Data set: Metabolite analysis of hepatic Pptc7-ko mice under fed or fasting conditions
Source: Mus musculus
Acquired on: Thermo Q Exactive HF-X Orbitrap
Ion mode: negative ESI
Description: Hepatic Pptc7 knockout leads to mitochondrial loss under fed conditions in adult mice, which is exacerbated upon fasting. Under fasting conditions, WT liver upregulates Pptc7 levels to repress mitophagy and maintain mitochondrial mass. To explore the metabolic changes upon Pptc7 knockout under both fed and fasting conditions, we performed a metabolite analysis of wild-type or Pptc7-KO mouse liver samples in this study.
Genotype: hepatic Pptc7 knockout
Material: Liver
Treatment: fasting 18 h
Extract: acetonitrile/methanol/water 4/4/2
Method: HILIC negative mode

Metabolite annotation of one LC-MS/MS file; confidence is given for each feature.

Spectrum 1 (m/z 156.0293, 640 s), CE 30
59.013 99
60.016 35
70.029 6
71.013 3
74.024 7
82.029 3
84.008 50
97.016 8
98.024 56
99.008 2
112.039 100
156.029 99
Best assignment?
Best ion formula, uncertain: C6H6NO4-.
Fragment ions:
  156.029 C6H6NO4- precursor
  112.039 C5H6NO2-
  98.024 C4H4NO2-
  84.008 C3H2NO2-
  74.024 C2H4NO2-
  70.029 C3H4NO-
  59.013 C2H3O2-

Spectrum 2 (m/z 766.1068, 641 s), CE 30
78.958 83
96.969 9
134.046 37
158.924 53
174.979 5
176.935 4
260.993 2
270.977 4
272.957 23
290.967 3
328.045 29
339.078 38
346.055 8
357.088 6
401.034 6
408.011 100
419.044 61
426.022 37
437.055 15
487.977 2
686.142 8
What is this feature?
Formula C21H36N7O16P3S, ion [M-H]-. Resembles Coenzyme a (CC(C)(COP(=O)(O)OP(=O)(O)OCC1OC(n2cnc3c(N)ncnc32)C(O)C1OP(=O)(O)O)C(O)C(=O)NCCC(=O)NCCS) but not peak for peak; possibly an isomer. Belongs to Nucleosides, nucleotides, and analogues / Purine nucleotides.
Fragment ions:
  134.046 C5H4N5-

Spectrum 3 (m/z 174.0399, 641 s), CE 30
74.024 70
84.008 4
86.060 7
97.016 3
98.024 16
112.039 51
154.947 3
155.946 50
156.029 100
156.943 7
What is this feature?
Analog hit: 2-(3-carboxypropanoylamino)-3-methylpentanoic acid | CCC(C)C(N=C(O)CCC(=O)O)C(=O)O | [M-H]- | delta -56.0626 | -C4H8. That gives C6H9NO5 ([M-H]-). The scaffold is a hypothesis.
Fragment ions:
  156.029 C6H6NO4-
  112.039 C5H6NO2-
  98.024 C4H4NO2-
  86.060 C4H8NO-
  84.008 C3H2NO2-
  74.024 C2H4NO2-

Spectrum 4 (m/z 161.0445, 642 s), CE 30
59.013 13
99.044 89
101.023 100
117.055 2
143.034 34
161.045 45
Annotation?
Ion formula C6H9O5-; adduct and structure open.
Fragment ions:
  161.045 C6H9O5- precursor
  143.034 C6H7O4-
  101.023 C4H5O3-
  99.044 C5H7O2-
  59.013 C2H3O2-

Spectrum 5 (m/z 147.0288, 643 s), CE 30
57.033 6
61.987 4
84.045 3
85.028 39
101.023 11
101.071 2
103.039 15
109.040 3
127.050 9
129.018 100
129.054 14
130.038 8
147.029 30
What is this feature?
Ion formula C5H7O5-; adduct and structure open. Likely class: Hydroxy acids and derivatives.
Fragment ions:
  147.029 C5H7O5- precursor
  129.018 C5H5O4-
  103.039 C4H7O3-
  101.023 C4H5O3-
  85.028 C4H5O2-
  57.033 C3H5O-

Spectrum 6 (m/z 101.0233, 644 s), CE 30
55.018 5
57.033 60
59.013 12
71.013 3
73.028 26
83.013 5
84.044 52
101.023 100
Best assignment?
Ion formula C4H5O3-; adduct and structure open.
Fragment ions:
  101.023 C4H5O3- precursor
  83.013 C4H3O2-
  73.028 C3H5O2-
  71.013 C3H3O2-
  59.013 C2H3O2-
  57.033 C3H5O-
  55.018 C3H3O-

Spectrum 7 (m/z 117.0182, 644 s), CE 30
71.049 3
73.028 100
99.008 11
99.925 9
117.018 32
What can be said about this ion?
Ion formula C4H5O4-; adduct and structure open.
Fragment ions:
  117.018 C4H5O4- precursor
  99.008 C4H3O3-
  73.028 C3H5O2-

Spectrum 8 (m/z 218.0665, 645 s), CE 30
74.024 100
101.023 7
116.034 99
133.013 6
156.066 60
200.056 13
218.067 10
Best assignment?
C8H12NO6-; most likely C8H13NO6 as [M-H]-. No structure assigned. Likely class: Carboxylic acids and derivatives.
Fragment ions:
  218.067 C8H12NO6- precursor
  200.056 C8H10NO5-
  156.066 C7H10NO3-
  133.013 C4H5O5-
  116.034 C4H6NO3-
  101.023 C4H5O3-
  74.024 C2H4NO2-
Possible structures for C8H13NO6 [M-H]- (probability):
  CC(O)(CC(=O)O)CC(=O)NCC(=O)O (0.28)
  other (0.72)
